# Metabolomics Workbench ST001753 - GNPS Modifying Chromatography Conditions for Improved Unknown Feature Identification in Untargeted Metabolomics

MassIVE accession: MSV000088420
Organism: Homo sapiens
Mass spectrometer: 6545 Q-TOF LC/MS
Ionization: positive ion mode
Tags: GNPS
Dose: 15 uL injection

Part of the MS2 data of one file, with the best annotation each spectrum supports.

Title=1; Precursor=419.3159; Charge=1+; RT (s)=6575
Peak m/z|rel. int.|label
43.0548|2568|C3H7+
55.0546|426|
57.0701|8560|C4H9+
71.0858|9341|C5H11+
85.1012|7529|C6H13+
149.0229|10000|C8H5O3+
[M+H]+, C26H42O4, CC(CCOC(=O)c1ccccc1C(=O)OCCC(C)CC(C)(C)C)CC(C)(C)C, Bis(3,5,5-trimethylhexyl) phthalate [level 2] Isomers are not excluded.

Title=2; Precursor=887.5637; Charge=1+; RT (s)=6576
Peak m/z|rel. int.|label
269.2255|641|C20H29+
341.3047|2147|C21H41O3+
627.5333|10000|C41H71O4+
628.5361|1628|
C47H84O13P+; most likely C47H83O13P as [M+H]+. No structure assigned.

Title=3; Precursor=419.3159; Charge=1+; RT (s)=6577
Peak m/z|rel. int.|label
43.0546|1014|C3H7+
57.0701|5708|C4H9+
71.0856|10000|C5H11+
85.1012|5190|C6H13+
149.0230|6860|C8H5O3+
167.0332|420|C8H7O4+
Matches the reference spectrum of Bis(3,5,5-trimethylhexyl) phthalate. Formula C26H42O4, ion [M+H]+, structure CC(CCOC(=O)c1ccccc1C(=O)OCCC(C)CC(C)(C)C)CC(C)(C)C. Could also be Diisononyl phthalate (CC(C)CCCCCCOC(=O)c1ccccc1C(=O)OCCCCCCC(C)C).

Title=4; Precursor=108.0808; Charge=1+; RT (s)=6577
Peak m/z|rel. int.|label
41.0388|2114|C3H5+ (C4H5N lost)
42.0331|133|C2H4N+ (C5H6 lost)
45.0341|273|
65.0391|2087|C5H5+ (C2H5N lost)
66.0338|157|
67.0548|2830|C5H7+ (C2H3N lost)
78.0320|139|
81.0591|493|
92.0489|1188|C6H6N+ (CH4 lost)
93.0583|657|
108.0807|10000|C7H10N+ precursor
[M+H]+, C7H9N, Cc1cccc(C)n1, 2,6-Dimethylpyridine [level 2] No standard was run, so an isomer is possible.

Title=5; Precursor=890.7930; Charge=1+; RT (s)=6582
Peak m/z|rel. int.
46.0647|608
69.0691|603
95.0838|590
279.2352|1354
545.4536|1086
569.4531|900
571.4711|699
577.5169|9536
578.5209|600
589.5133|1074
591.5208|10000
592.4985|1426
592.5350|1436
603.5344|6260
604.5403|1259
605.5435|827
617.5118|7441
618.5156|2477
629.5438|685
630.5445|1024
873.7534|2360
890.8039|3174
Unassigned.

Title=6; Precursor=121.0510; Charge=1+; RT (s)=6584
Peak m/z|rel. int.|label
52.0187|373|C3H2N+ (C2H3N3 lost)
67.0291|1829|C3H3N2+ (C2H2N2 lost)
94.0398|5913|C4H4N3+ (HCN lost)
121.0506|10000|C5H5N4+ precursor
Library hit: Purine; C5H4N4; [M+H]+; c1ncc2nc[nH]c2n1. A positional isomer or stereoisomer could give the same spectrum.

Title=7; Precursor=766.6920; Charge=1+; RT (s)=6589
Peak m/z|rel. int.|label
81.0694|603|C6H9+
83.0858|667|C6H11+
86.0605|521|C4H8NO+
467.4087|7505|C29H55O4+
468.4076|645|
493.4232|2600|C31H57O4+
495.4411|3196|C31H59O4+
521.4560|10000|C33H61O4+
522.4589|1324|
549.4869|8223|C35H65O4+
550.4888|1852|
577.5208|656|C37H69O4+
766.6918|1083|C47H92NO6+ precursor
Level 3: TG 44:1 | C47H88O6 | [M+NH4]+.

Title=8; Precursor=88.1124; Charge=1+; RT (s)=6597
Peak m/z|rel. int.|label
41.0389|3252|C3H5+ (C2H9N lost)
43.0549|4204|C3H7+ (C2H7N lost)
44.0499|1180|C2H6N+ (C3H8 lost)
46.0655|10000|C2H8N+ (C3H6 lost)
88.1112|711|C5H14N+ precursor
Ion formula probably C5H14N+.

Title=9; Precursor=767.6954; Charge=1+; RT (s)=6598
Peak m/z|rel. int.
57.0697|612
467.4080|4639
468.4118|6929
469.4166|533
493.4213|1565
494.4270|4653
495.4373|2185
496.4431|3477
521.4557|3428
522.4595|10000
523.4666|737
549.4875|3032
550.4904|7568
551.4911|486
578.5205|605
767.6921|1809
No confident match or formula.

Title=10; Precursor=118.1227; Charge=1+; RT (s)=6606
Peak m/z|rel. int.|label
44.0502|10000|C2H6N+ (C4H10O lost)
45.0344|3625|C2H5O+ (C4H11N lost)
46.0663|1934|
58.0654|2925|C3H8N+ (C3H8O lost)
59.0732|2456|
59.9301|739|
67.9347|1060|
71.9299|404|
72.0814|7480|C4H10N+ (C2H6O lost)
72.9372|1685|
74.0967|2568|C4H12N+ (C2H4O lost)
76.9326|1138|
100.1123|3054|C6H14N+ (H2O lost)
118.1217|1829|C6H16NO+ precursor
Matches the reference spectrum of N,N-Diethylethanolamine. Formula C6H15NO, ion [M+H]+, structure CCN(CC)CCO.

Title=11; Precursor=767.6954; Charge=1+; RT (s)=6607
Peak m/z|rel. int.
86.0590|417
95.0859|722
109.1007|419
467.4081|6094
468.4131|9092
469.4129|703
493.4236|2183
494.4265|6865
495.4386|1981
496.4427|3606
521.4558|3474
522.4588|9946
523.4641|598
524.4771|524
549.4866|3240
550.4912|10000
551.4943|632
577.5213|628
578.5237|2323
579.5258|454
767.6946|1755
Not annotated.

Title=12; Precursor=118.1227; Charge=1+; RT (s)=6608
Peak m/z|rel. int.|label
44.0499|10000|C2H6N+ (C4H10O lost)
45.0338|3772|C2H5O+ (C4H11N lost)
46.0649|591|C2H8N+ (C4H8O lost)
58.0657|3611|C3H8N+ (C3H8O lost)
59.0731|4482|
59.9304|1760|
67.9352|721|
68.9392|942|
71.9295|964|
72.0810|6323|C4H10N+ (C2H6O lost)
72.9363|1600|
73.9374|461|
74.0973|2627|C4H12N+ (C2H4O lost)
76.9326|1499|
85.9373|890|
89.9341|795|
100.1118|6255|C6H14N+ (H2O lost)
102.0556|520|
118.1236|1165|C6H16NO+ precursor
Level 3: C6H15NO | [M+H]+ | N,N-Diethylethanolamine or isomer | CCN(CC)CCO

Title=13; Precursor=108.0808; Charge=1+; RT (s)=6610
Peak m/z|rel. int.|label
41.0391|1627|C3H5+ (C4H5N lost)
42.0325|255|
53.0391|152|
65.0390|3325|C5H5+ (C2H5N lost)
67.0298|436|
67.0408|429|
67.0544|2128|C5H7+ (C2H3N lost)
77.9864|238|
79.0537|385|C6H7+ (CH3N lost)
80.0494|418|C5H6N+ (C2H4 lost)
92.0483|861|
93.0571|1794|C6H7N+•
106.0665|260|
108.0808|10000|C7H10N+ precursor
2,6-Dimethylpyridine, C7H9N, [M+H]+, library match (level 2). SMILES Cc1cccc(C)n1 Regioisomers cannot be ruled out by MS2.

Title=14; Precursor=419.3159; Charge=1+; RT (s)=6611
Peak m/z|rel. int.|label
43.0548|1616|C3H7+
44.0578|464|
57.0703|4829|C4H9+
71.0855|10000|C5H11+
85.1012|4592|C6H13+
149.0231|7422|C8H5O3+
368.8027|727|
Bis(3,5,5-trimethylhexyl) phthalate, C26H42O4, [M+H]+, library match (level 2). SMILES CC(CCOC(=O)c1ccccc1C(=O)OCCC(C)CC(C)(C)C)CC(C)(C)C Regioisomers cannot be ruled out by MS2.

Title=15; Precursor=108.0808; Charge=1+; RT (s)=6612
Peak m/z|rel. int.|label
41.0385|1226|C3H5+ (C4H5N lost)
53.0387|190|
65.0399|1780|
66.0457|271|
67.0543|1730|C5H7+ (C2H3N lost)
80.0491|581|C5H6N+ (C2H4 lost)
81.0558|127|
81.0694|353|
91.0535|271|
92.0480|1119|
93.0556|347|
108.0809|10000|C7H10N+ precursor
Neutral formula C7H9N ([M+H]+); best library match 2,6-Dimethylpyridine, SMILES Cc1cccc(C)n1. Isomers are not excluded.

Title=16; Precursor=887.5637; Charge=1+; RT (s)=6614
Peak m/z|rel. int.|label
269.2261|743|C20H29+
341.3052|1968|C21H41O3+
627.5324|10000|C41H71O4+
628.5357|1406|
887.5544|842|C47H84O13P+ precursor
C47H84O13P+; most likely C47H83O13P as [M+H]+. No structure assigned. Likely class: Glycerophospholipids.

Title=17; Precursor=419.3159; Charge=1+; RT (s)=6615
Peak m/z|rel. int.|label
43.0549|699|C3H7+
57.0701|7031|C4H9+
71.0859|10000|C5H11+
72.0892|435|
85.1013|5723|C6H13+
149.0230|8267|C8H5O3+
Neutral formula C26H42O4 ([M+H]+); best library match Bis(3,5,5-trimethylhexyl) phthalate, SMILES C(COC(=O)c1ccccc1C(=O)OCCC(C)CC(C)(C)C)C(C)CC(C)(C)C. A positional isomer or stereoisomer could give the same spectrum.

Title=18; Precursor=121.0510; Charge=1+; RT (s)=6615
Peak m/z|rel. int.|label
52.0185|541|C3H2N+ (C2H3N3 lost)
67.0294|1743|C3H3N2+ (C2H2N2 lost)
94.0401|4819|C4H4N3+ (HCN lost)
121.0506|10000|C5H5N4+ precursor
[M+H]+ of Purine (C5H4N4); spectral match. c1ncc2nc[nH]c2n1

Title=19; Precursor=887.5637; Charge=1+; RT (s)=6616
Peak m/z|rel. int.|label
269.2249|635|
283.0216|412|C8H12O9P+
341.3031|2190|
627.5331|10000|C41H71O4+
628.5355|1498|
887.5556|751|C47H84O13P+ precursor
C47H84O13P+; most likely C47H83O13P as [M+H]+. No structure assigned.

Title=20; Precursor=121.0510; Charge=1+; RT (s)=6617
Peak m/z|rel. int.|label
40.0181|229|C2H2N+ (C3H3N3 lost)
52.0186|693|C3H2N+ (C2H3N3 lost)
67.0293|1648|C3H3N2+ (C2H2N2 lost)
94.0400|4858|C4H4N3+ (HCN lost)
121.0507|10000|C5H5N4+ precursor
Purine, C5H4N4, [M+H]+, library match (level 2). SMILES c1ncc2nc[nH]c2n1

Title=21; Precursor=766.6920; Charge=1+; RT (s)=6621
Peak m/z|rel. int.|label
57.0702|414|C4H9+
467.4088|9248|C29H55O4+
468.4110|1223|
493.4248|10000|C31H57O4+
494.4264|1417|
495.4400|2065|C31H59O4+
521.4553|5239|C33H61O4+
522.4603|612|
523.4716|1372|C33H63O4+
549.4857|3481|C35H65O4+
550.4914|662|
577.5178|6377|C37H69O4+
578.5192|747|
766.6894|1214|C47H92NO6+ precursor
[M+NH4]+ of TG 44:1, C47H88O6 (rule-based lipid annotation).

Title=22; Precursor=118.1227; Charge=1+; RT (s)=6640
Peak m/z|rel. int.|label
44.0501|7085|C2H6N+ (C4H10O lost)
45.0343|5981|C2H5O+ (C4H11N lost)
46.0654|1381|C2H8N+ (C4H8O lost)
55.9340|442|
58.0658|6382|C3H8N+ (C3H8O lost)
59.0733|3804|
61.9273|549|
67.9338|637|
68.9341|675|
70.9416|425|
72.0808|10000|C4H10N+ (C2H6O lost)
72.9371|1509|
74.0965|835|C4H12N+ (C2H4O lost)
76.9333|2035|
85.9380|718|
100.1120|3401|C6H14N+ (H2O lost)
118.1234|1069|C6H16NO+ precursor
[M+H]+ of C6H15NO. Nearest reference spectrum N,N-Diethylethanolamine, CCN(CC)CCO; the fit is partial, so an isomer is as likely.

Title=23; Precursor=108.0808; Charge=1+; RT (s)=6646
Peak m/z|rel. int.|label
41.0388|1208|C3H5+ (C4H5N lost)
42.0347|524|C2H4N+ (C5H6 lost)
54.0339|287|
65.0389|2507|C5H5+ (C2H5N lost)
67.0538|5073|C5H7+ (C2H3N lost)
75.9446|258|
77.0374|339|
79.0534|1000|C6H7+ (CH3N lost)
80.0491|587|C5H6N+ (C2H4 lost)
91.0413|257|
92.0501|1599|C6H6N+ (CH4 lost)
93.0589|768|
108.0804|10000|C7H10N+ precursor
[M+H]+, C7H9N, Cc1cccc(C)n1, 2,6-Dimethylpyridine [level 2] The isomer 3,5-Dimethylpyridine (Cc1cncc(C)c1) fits about as well.

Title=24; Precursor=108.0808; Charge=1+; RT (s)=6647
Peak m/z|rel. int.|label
40.9709|248|
41.0391|897|C3H5+ (C4H5N lost)
42.0340|132|C2H4N+ (C5H6 lost)
65.0384|1947|C5H5+ (C2H5N lost)
66.0355|153|
66.0476|109|
67.0267|127|
67.0543|2644|C5H7+ (C2H3N lost)
68.0499|227|
79.0550|116|C6H7+ (CH3N lost)
81.0581|403|
92.0490|1350|C6H6N+ (CH4 lost)
93.0444|109|
93.0574|820|C6H7N+•
108.0804|10000|C7H10N+ precursor
Neutral formula C7H9N ([M+H]+); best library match 2,6-Dimethylpyridine, SMILES Cc1cccc(C)n1.

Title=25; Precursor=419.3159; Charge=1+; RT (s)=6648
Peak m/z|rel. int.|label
43.0542|1063|C3H7+
57.0698|4287|C4H9+
65.0397|406|
71.0856|10000|C5H11+
85.1011|5879|C6H13+
149.0232|7207|C8H5O3+
Bis(3,5,5-trimethylhexyl) phthalate, C26H42O4, [M+H]+, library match (level 2). SMILES CC(CCOC(=O)c1ccccc1C(=O)OCCC(C)CC(C)(C)C)CC(C)(C)C Regioisomers cannot be ruled out by MS2.
